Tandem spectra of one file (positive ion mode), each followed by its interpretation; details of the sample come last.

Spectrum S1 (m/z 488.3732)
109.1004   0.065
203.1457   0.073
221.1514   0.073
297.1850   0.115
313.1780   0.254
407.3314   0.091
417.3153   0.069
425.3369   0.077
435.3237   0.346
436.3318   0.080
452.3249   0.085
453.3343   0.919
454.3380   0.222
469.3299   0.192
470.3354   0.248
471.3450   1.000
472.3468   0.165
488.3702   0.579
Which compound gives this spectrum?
Likely formula C30H46O4 ([M+NH4]+, ion C30H50NO4+). Estimated probability 0.96. Retention time: 7.3 min.
Peak assignments: 109.1004: C8H13+; 407.3314: C29H43O+ (CH7NO3 lost); 417.3153: C30H41O+ (H9NO3 lost); 435.3237: C30H43O2+ (2 H2O + NH3 lost); 453.3343: C30H45O3+ (H2O + NH3 lost); 471.3450: C30H47O4+ (NH3 lost); 488.3702: C30H50NO4+ precursor

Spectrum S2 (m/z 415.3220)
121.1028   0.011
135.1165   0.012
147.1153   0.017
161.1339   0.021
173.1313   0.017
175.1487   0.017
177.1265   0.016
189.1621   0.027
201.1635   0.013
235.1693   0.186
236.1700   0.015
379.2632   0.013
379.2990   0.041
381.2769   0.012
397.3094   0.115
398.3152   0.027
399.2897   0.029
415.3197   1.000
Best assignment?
Ion formula C27H43O3+; adduct and structure open. Estimated probability 1.00. Retention time: 7.3 min.
Peak assignments: 177.1265: C12H17O+; 201.1635: C15H21+; 235.1693: C15H23O2+; 379.2990: C27H39O+ (2 H2O lost); 381.2769: C26H37O2+ (CH6O lost); 397.3094: C27H41O2+ (H2O lost); 399.2897: C26H39O3+ (CH4 lost); 415.3197: C27H43O3+ precursor

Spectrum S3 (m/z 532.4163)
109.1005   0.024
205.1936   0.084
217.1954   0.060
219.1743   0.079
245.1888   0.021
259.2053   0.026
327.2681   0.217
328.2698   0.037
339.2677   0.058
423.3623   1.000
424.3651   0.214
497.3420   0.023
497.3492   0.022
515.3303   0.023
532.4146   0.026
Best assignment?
Unknown. Retention time: 7.3 min.

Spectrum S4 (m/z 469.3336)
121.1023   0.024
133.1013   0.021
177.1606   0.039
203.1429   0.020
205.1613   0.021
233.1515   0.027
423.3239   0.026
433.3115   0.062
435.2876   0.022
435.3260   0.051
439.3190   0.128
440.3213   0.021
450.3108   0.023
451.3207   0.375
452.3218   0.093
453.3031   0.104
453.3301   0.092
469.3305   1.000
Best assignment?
Ion formula C30H45O4+; adduct and structure open. Estimated probability 0.99. Retention time: 7.4 min.
Structure candidates for C30H44O4 [M+H]+, most likely first: Ganoderic acid dm, CC(=CCCC(C)C1CCC2(C)C3=C(CCC12C)C1(C)CCC(=O)C(C)(C)C1CC3=O)C(=O)O, p=0.20; ganoderic acid TR 1, CC(=CCCC(C)C1CC(O)C2(C)C3=CCC4C(C)(C)C(=O)CCC4(C)C3=CCC12C)C(=O)O, p=0.08; 3,23-Dioxocycloart-24-en-26-oic acid, CC(=CC(=O)CC(C)C1CCC2(C)C3CCC4C(C)(C)C(=O)CCC45CC35CCC12C)C(=O)O, p=0.03; none of these, p=0.69
Peak assignments: 203.1429: C14H19O+; 423.3239: C29H43O2+ (CH2O2 lost); 433.3115: C30H41O2+ (2 H2O lost); 435.2876: C29H39O3+ (CH6O lost); 439.3190: C29H43O3+ (CH2O lost); 451.3207: C30H43O3+ (H2O lost); 469.3305: C30H45O4+ precursor

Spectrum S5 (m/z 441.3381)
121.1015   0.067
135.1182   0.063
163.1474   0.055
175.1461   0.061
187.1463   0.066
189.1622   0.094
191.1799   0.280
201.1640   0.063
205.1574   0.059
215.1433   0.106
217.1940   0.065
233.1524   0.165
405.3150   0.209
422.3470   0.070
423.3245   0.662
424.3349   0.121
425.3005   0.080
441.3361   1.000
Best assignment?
Ion formula C29H45O3+; adduct and structure open. Estimated probability 1.00. Retention time: 7.4 min.
Peak assignments: 201.1640: C15H21+; 215.1433: C15H19O+; 217.1940: C16H25+; 233.1524: C15H21O2+; 405.3150: C29H41O+ (2 H2O lost); 423.3245: C29H43O2+ (H2O lost); 424.3349: C29H44O2+•; 441.3361: C29H45O3+ precursor

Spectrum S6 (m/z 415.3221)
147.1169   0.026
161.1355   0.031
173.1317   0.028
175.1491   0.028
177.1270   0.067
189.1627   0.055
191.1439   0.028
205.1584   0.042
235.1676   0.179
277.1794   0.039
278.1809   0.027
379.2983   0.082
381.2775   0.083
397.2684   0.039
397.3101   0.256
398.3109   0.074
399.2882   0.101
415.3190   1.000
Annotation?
Ion formula C27H43O3+; adduct and structure open. Estimated probability 0.99. Retention time: 7.4 min.
Peak assignments: 147.1169: C11H15+; 173.1317: C13H17+; 177.1270: C12H17O+; 191.1439: C13H19O+; 205.1584: C14H21O+; 277.1794: C17H25O3+; 379.2983: C27H39O+ (2 H2O lost); 381.2775: C26H37O2+ (CH6O lost); 397.3101: C27H41O2+ (H2O lost); 399.2882: C26H39O3+ (CH4 lost); 415.3190: C27H43O3+ precursor

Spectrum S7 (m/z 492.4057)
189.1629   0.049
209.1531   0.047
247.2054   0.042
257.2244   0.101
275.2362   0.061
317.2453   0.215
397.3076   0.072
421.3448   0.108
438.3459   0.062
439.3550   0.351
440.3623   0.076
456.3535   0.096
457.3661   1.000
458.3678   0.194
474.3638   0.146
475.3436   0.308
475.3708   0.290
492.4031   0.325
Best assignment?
Likely formula C30H50O4 ([M+NH4]+, ion C30H54NO4+). Estimated probability 0.92. Retention time: 7.4 min.
Peak assignments: 209.1531: C13H21O2+; 247.2054: C17H27O+; 275.2362: C19H31O+; 397.3076: C27H41O2+ (C3H13NO2 lost); 421.3448: C30H45O+ (H9NO3 lost); 439.3550: C30H47O2+ (2 H2O + NH3 lost); 457.3661: C30H49O3+ (H2O + NH3 lost); 492.4031: C30H54NO4+ precursor

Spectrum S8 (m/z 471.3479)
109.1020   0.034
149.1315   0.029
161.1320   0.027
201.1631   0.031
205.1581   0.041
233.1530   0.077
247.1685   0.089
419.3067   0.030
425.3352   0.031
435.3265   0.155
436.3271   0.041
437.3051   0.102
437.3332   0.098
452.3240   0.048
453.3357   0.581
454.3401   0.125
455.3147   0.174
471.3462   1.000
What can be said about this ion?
Ion formula C30H47O4+; adduct and structure open. Estimated probability 0.99. Retention time: 7.5 min.
Peak assignments: 109.1020: C8H13+; 201.1631: C15H21+; 205.1581: C14H21O+; 233.1530: C15H21O2+; 247.1685: C16H23O2+; 435.3265: C30H43O2+ (2 H2O lost); 437.3051: C29H41O3+ (CH6O lost); 453.3357: C30H45O3+ (H2O lost); 455.3147: C29H43O4+ (CH4 lost); 471.3462: C30H47O4+ precursor

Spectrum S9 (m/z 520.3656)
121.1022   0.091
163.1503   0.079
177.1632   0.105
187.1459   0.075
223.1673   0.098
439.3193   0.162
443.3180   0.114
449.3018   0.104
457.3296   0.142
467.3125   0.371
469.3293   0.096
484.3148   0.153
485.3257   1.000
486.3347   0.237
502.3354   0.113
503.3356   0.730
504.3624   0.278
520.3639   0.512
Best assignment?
Likely formula C30H46O6 ([M+NH4]+, ion C30H50NO6+). Estimated probability 0.93. Retention time: 7.5 min.
Peak assignments: 177.1632: C13H21+; 439.3193: C29H43O3+ (CH7NO3 lost); 443.3180: C28H43O4+ (C2H7NO2 lost); 457.3296: C29H45O4+ (CH5NO2 lost); 485.3257: C30H45O5+ (H2O + NH3 lost); 486.3347: C30H46O5+•; 503.3356: C30H47O6+ (NH3 lost); 520.3639: C30H50NO6+ precursor

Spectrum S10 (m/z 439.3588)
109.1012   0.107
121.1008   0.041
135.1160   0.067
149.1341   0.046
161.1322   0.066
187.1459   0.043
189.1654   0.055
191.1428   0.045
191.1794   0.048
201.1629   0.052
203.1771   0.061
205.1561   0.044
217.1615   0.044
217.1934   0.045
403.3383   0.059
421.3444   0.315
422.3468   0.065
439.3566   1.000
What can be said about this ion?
Ion formula C30H47O2+; adduct and structure open. Likely class: Prenol lipids. Estimated probability 1.00. Retention time: 7.5 min.
Peak assignments: 109.1012: C8H13+; 191.1428: C13H19O+; 201.1629: C15H21+; 403.3383: C30H43+ (2 H2O lost); 421.3444: C30H45O+ (H2O lost); 439.3566: C30H47O2+ precursor

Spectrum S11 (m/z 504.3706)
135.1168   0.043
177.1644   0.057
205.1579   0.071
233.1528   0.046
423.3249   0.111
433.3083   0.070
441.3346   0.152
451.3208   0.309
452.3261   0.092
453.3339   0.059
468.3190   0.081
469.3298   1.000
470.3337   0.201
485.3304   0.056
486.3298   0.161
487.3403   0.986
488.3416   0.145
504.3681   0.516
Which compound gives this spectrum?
Ion formula C30H50NO5+; adduct and structure open. Estimated probability 0.99. Retention time: 7.5 min.
Peak assignments: 177.1644: C13H21+; 205.1579: C14H21O+; 233.1528: C15H21O2+; 423.3249: C29H43O2+ (CH7NO3 lost); 433.3083: C30H41O2+ (H9NO3 lost); 441.3346: C29H45O3+ (CH5NO2 lost); 451.3208: C30H43O3+ (2 H2O + NH3 lost); 469.3298: C30H45O4+ (H2O + NH3 lost); 487.3403: C30H47O5+ (NH3 lost); 504.3681: C30H50NO5+ precursor

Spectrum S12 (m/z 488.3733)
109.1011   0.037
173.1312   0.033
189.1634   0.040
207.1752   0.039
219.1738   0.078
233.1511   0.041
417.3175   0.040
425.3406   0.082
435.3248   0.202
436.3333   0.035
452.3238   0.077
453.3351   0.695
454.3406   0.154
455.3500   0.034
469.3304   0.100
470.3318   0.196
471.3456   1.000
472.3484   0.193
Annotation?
Likely formula C30H46O4 ([M+NH4]+, ion C30H50NO4+). Estimated probability 0.97. Retention time: 7.6 min.
Peak assignments: 219.1738: C15H23O+; 417.3175: C30H41O+ (H9NO3 lost); 425.3406: C29H45O2+ (CH5NO2 lost); 435.3248: C30H43O2+ (2 H2O + NH3 lost); 453.3351: C30H45O3+ (H2O + NH3 lost); 471.3456: C30H47O4+ (NH3 lost)

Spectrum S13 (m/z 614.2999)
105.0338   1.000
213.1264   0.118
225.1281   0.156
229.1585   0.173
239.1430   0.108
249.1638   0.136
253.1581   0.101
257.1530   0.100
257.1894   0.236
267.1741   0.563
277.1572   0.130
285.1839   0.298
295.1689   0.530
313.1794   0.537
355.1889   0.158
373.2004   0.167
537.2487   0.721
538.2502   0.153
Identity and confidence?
Likely formula C33H40O10 ([M+NH4]+, ion C33H44NO10+). Estimated probability 0.91. Retention time: 7.6 min.
Peak assignments: 105.0338: C7H5O+; 213.1264: C15H17O+; 225.1281: C16H17O+; 229.1585: C16H21O+; 239.1430: C17H19O+; 249.1638: C19H21+; 253.1581: C18H21O+; 257.1530: C17H21O2+; 257.1894: C18H25O+; 267.1741: C19H23O+; 277.1572: C20H21O+; 285.1839: C19H25O2+; 295.1689: C20H23O2+; 313.1794: C20H25O3+; 355.1889: C22H27O4+; 373.2004: C22H29O5+; 537.2487: C31H37O8+ (C2H7NO2 lost)

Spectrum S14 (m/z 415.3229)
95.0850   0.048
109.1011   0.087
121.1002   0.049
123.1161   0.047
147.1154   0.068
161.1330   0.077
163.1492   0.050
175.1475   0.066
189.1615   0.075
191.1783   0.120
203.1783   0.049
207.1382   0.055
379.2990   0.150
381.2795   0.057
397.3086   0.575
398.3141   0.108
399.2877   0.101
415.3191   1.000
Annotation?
Ion formula C27H43O3+; adduct and structure open. Estimated probability 1.00. Retention time: 7.6 min.
Peak assignments: 95.0850: C7H11+; 109.1011: C8H13+; 207.1382: C13H19O2+; 379.2990: C27H39O+ (2 H2O lost); 381.2795: C26H37O2+ (CH6O lost); 397.3086: C27H41O2+ (H2O lost); 399.2877: C26H39O3+ (CH4 lost); 415.3191: C27H43O3+ precursor

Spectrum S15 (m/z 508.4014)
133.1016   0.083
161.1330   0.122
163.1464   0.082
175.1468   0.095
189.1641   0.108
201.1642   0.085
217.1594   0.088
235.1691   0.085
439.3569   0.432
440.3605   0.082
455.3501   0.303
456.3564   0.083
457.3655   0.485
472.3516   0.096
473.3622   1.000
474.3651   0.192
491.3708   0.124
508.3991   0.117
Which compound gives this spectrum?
Likely formula C30H50O5 ([M+NH4]+, ion C30H54NO5+). Estimated probability 0.98. Retention time: 7.6 min.
Peak assignments: 201.1642: C15H21+; 217.1594: C15H21O+; 235.1691: C15H23O2+; 455.3501: C30H47O3+ (2 H2O + NH3 lost); 473.3622: C30H49O4+ (H2O + NH3 lost); 491.3708: C30H51O5+ (NH3 lost); 508.3991: C30H54NO5+ precursor

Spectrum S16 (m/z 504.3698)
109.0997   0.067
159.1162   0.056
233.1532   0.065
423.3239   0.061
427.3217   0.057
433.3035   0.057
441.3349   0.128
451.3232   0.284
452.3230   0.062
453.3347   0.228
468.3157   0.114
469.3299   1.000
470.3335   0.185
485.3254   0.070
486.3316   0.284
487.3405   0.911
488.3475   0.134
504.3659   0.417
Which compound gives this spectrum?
Ion formula C30H50NO5+; adduct and structure open. Estimated probability 0.99. Retention time: 7.6 min.
Peak assignments: 159.1162: C12H15+; 233.1532: C15H21O2+; 423.3239: C29H43O2+ (CH7NO3 lost); 427.3217: C28H43O3+ (C2H7NO2 lost); 441.3349: C29H45O3+ (CH5NO2 lost); 451.3232: C30H43O3+ (2 H2O + NH3 lost); 469.3299: C30H45O4+ (H2O + NH3 lost); 486.3316: C30H46O5+•; 487.3405: C30H47O5+ (NH3 lost); 488.3475: C30H48O5+•; 504.3659: C30H50NO5+ precursor

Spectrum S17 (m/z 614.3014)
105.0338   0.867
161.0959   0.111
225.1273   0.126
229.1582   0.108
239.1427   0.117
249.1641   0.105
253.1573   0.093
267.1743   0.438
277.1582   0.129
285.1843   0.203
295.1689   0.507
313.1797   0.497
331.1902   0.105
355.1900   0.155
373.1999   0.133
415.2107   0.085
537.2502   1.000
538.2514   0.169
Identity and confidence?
Likely formula C33H40O10 ([M+NH4]+, ion C33H44NO10+). Estimated probability 0.91. Retention time: 7.7 min.
Peak assignments: 105.0338: C7H5O+; 161.0959: C11H13O+; 225.1273: C16H17O+; 229.1582: C16H21O+; 239.1427: C17H19O+; 249.1641: C19H21+; 253.1573: C18H21O+; 267.1743: C19H23O+; 277.1582: C20H21O+; 285.1843: C19H25O2+; 295.1689: C20H23O2+; 313.1797: C20H25O3+; 331.1902: C20H27O4+; 355.1900: C22H27O4+; 373.1999: C22H29O5+; 415.2107: C24H31O6+; 537.2502: C31H37O8+ (C2H7NO2 lost)

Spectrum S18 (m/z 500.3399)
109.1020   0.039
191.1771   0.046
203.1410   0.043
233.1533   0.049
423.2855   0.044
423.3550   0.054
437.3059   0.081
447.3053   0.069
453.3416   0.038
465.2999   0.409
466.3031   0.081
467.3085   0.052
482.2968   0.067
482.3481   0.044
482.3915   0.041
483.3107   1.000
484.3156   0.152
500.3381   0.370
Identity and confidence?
Likely formula C30H42O5 ([M+NH4]+, ion C30H46NO5+). Estimated probability 0.91. Retention time: 7.7 min.
Peak assignments: 233.1533: C15H21O2+; 437.3059: C29H41O3+ (CH5NO2 lost); 465.2999: C30H41O4+ (H2O + NH3 lost); 483.3107: C30H43O5+ (NH3 lost); 500.3381: C30H46NO5+ precursor

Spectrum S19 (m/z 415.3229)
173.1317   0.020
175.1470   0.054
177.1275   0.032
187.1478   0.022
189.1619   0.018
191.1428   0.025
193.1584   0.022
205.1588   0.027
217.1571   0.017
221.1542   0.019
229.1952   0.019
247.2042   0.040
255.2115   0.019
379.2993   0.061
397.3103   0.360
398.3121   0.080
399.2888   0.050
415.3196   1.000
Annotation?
Likely formula C27H42O3 ([M+H]+, ion C27H43O3+). Estimated probability 0.85. Retention time: 7.7 min.
Peak assignments: 173.1317: C13H17+; 177.1275: C12H17O+; 187.1478: C14H19+; 191.1428: C13H19O+; 193.1584: C13H21O+; 205.1588: C14H21O+; 221.1542: C14H21O2+; 229.1952: C17H25+; 247.2042: C17H27O+; 255.2115: C19H27+; 379.2993: C27H39O+ (2 H2O lost); 397.3103: C27H41O2+ (H2O lost); 399.2888: C26H39O3+ (CH4 lost); 415.3196: C27H43O3+ precursor

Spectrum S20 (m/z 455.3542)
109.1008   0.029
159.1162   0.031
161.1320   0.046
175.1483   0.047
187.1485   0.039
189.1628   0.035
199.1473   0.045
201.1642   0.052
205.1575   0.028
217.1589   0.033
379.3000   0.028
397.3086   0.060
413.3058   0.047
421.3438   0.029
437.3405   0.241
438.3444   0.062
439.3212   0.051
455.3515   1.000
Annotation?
Ion formula C30H47O3+; adduct and structure open. Estimated probability 1.00. Retention time: 7.7 min.
Peak assignments: 109.1008: C8H13+; 159.1162: C12H15+; 187.1485: C14H19+; 199.1473: C15H19+; 201.1642: C15H21+; 205.1575: C14H21O+; 217.1589: C15H21O+; 379.3000: C27H39O+ (C3H8O2 lost); 397.3086: C27H41O2+ (C3H6O lost); 413.3058: C27H41O3+ (C3H6 lost); 437.3405: C30H45O2+ (H2O lost); 439.3212: C29H43O3+ (CH4 lost); 455.3515: C30H47O3+ precursor

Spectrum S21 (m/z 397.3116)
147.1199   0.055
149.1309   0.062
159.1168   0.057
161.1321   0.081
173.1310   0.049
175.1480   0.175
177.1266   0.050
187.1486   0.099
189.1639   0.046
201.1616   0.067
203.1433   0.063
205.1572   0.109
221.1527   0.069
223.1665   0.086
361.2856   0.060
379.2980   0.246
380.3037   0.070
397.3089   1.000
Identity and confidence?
Ion formula C27H41O2+; adduct and structure open. Estimated probability 1.00. Retention time: 7.7 min.
Peak assignments: 159.1168: C12H15+; 177.1266: C12H17O+; 187.1486: C14H19+; 203.1433: C14H19O+; 221.1527: C14H21O2+; 379.2980: C27H39O+ (H2O lost); 397.3089: C27H41O2+ precursor

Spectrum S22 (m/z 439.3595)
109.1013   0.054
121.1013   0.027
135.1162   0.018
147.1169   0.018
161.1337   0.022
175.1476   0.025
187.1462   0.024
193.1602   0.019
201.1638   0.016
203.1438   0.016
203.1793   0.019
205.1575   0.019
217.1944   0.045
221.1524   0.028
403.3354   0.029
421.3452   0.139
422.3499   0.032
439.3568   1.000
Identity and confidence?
Ion formula C30H47O2+; adduct and structure open. Likely class: Prenol lipids. Estimated probability 1.00. Retention time: 7.7 min.
Peak assignments: 109.1013: C8H13+; 147.1169: C11H15+; 201.1638: C15H21+; 203.1438: C14H19O+; 205.1575: C14H21O+; 217.1944: C16H25+; 221.1524: C14H21O2+; 403.3354: C30H43+ (2 H2O lost); 421.3452: C30H45O+ (H2O lost); 439.3568: C30H47O2+ precursor

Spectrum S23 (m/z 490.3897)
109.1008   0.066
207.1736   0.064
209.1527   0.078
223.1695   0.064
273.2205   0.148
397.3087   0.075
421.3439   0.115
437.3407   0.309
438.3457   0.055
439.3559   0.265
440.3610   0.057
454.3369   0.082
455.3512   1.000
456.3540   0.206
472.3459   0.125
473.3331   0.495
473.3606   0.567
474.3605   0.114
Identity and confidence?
Likely formula C30H48O4 ([M+NH4]+, ion C30H52NO4+). Estimated probability 0.94. Retention time: 7.7 min.
Peak assignments: 109.1008: C8H13+; 207.1736: C14H23O+; 209.1527: C13H21O2+; 223.1695: C14H23O2+; 273.2205: C19H29O+; 397.3087: C27H41O2+ (C3H11NO2 lost); 437.3407: C30H45O2+ (2 H2O + NH3 lost); 455.3512: C30H47O3+ (H2O + NH3 lost); 473.3606: C30H49O4+ (NH3 lost); 474.3605: C29H48NO4+ (CH4 lost)

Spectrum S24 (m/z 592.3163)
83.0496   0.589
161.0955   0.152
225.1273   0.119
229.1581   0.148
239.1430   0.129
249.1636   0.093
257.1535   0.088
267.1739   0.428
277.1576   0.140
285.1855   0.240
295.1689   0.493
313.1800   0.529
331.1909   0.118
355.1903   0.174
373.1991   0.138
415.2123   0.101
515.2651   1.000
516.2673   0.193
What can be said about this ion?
Likely formula C31H42O10 ([M+NH4]+, ion C31H46NO10+). Estimated probability 0.97. Retention time: 7.8 min.
Peak assignments: 83.0496: C5H7O+; 161.0955: C11H13O+; 225.1273: C16H17O+; 229.1581: C16H21O+; 239.1430: C17H19O+; 249.1636: C19H21+; 257.1535: C17H21O2+; 267.1739: C19H23O+; 277.1576: C20H21O+; 285.1855: C19H25O2+; 295.1689: C20H23O2+; 313.1800: C20H25O3+; 331.1909: C20H27O4+; 355.1903: C22H27O4+; 373.1991: C22H29O5+; 415.2123: C24H31O6+; 515.2651: C29H39O8+ (C2H7NO2 lost)

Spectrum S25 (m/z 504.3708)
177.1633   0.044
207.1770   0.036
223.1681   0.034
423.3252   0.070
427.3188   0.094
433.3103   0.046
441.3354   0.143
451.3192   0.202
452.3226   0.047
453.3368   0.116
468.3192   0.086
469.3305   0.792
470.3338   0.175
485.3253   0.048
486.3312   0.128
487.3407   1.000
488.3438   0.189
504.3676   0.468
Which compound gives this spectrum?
Ion formula C30H50NO5+; adduct and structure open. Estimated probability 0.99. Retention time: 7.8 min.
Peak assignments: 177.1633: C13H21+; 423.3252: C29H43O2+ (CH7NO3 lost); 427.3188: C28H43O3+ (C2H7NO2 lost); 433.3103: C30H41O2+ (H9NO3 lost); 441.3354: C29H45O3+ (CH5NO2 lost); 451.3192: C30H43O3+ (2 H2O + NH3 lost); 469.3305: C30H45O4+ (H2O + NH3 lost); 486.3312: C30H46O5+•; 487.3407: C30H47O5+ (NH3 lost); 504.3676: C30H50NO5+ precursor

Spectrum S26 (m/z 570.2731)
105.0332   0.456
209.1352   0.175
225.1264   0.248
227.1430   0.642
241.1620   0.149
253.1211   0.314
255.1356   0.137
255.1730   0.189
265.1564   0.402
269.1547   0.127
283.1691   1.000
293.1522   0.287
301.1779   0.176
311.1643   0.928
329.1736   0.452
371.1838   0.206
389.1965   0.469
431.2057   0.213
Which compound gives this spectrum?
Likely formula C31H36O9 ([M+NH4]+, ion C31H40NO9+). Estimated probability 0.97. Retention time: 7.8 min.
Peak assignments: 105.0332: C7H5O+; 225.1264: C16H17O+; 227.1430: C16H19O+; 253.1211: C17H17O2+; 255.1730: C18H23O+; 269.1547: C18H21O2+; 283.1691: C19H23O2+; 293.1522: C20H21O2+; 311.1643: C20H23O3+; 329.1736: C20H25O4+; 371.1838: C22H27O5+; 389.1965: C22H29O6+; 431.2057: C24H31O7+

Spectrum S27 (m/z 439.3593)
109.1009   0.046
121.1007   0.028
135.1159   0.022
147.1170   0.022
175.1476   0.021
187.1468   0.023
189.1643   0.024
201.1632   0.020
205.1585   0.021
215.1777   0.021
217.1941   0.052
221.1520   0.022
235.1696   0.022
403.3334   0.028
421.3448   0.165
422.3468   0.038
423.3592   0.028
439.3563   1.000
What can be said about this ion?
Ion formula C30H47O2+; adduct and structure open. Likely class: Prenol lipids. Estimated probability 1.00. Retention time: 7.8 min.
Peak assignments: 109.1009: C8H13+; 147.1170: C11H15+; 201.1632: C15H21+; 205.1585: C14H21O+; 217.1941: C16H25+; 235.1696: C15H23O2+; 421.3448: C30H45O+ (H2O lost); 439.3563: C30H47O2+ precursor

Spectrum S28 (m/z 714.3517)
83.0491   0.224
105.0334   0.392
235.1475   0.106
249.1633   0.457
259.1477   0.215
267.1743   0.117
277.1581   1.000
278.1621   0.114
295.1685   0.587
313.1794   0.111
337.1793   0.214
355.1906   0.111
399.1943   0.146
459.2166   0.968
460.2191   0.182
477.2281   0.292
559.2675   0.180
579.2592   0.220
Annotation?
Likely formula C38H48O12 ([M+NH4]+, ion C38H52NO12+). Estimated probability 0.99. Retention time: 7.8 min.
Peak assignments: 83.0491: C5H7O+; 105.0334: C7H5O+; 235.1475: C18H19+; 249.1633: C19H21+; 259.1477: C20H19+; 267.1743: C19H23O+; 277.1581: C20H21O+; 295.1685: C20H23O2+; 313.1794: C20H25O3+; 337.1793: C22H25O3+; 355.1906: C22H27O4+; 399.1943: C27H27O3+; 459.2166: C29H31O5+; 477.2281: C29H33O6+; 579.2592: C33H39O9+

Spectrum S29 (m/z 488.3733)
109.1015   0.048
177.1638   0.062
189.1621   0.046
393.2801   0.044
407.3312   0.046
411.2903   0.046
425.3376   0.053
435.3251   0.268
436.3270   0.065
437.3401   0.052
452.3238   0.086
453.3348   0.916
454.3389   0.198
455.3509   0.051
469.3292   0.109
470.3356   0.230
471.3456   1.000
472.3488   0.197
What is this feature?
Likely formula C30H46O4 ([M+NH4]+, ion C30H50NO4+). Estimated probability 0.97. Retention time: 7.9 min.
Peak assignments: 109.1015: C8H13+; 177.1638: C13H21+; 393.2801: C27H37O2+ (C3H13NO2 lost); 407.3312: C29H43O+ (CH7NO3 lost); 411.2903: C27H39O3+ (C3H11NO lost); 435.3251: C30H43O2+ (2 H2O + NH3 lost); 453.3348: C30H45O3+ (H2O + NH3 lost); 471.3456: C30H47O4+ (NH3 lost)

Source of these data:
Source given for the study: eudicotyledons
Mass spectrometer: Maxis II q-TOF
Preparation in this study: Plant extracts analysed on a Maxis II q-TOF with MS2 acquisition; solvent blanks and pooled QC injections interspersed.
Project: Various plant parts
Tags: Euphorbia, LC-MS
Accession: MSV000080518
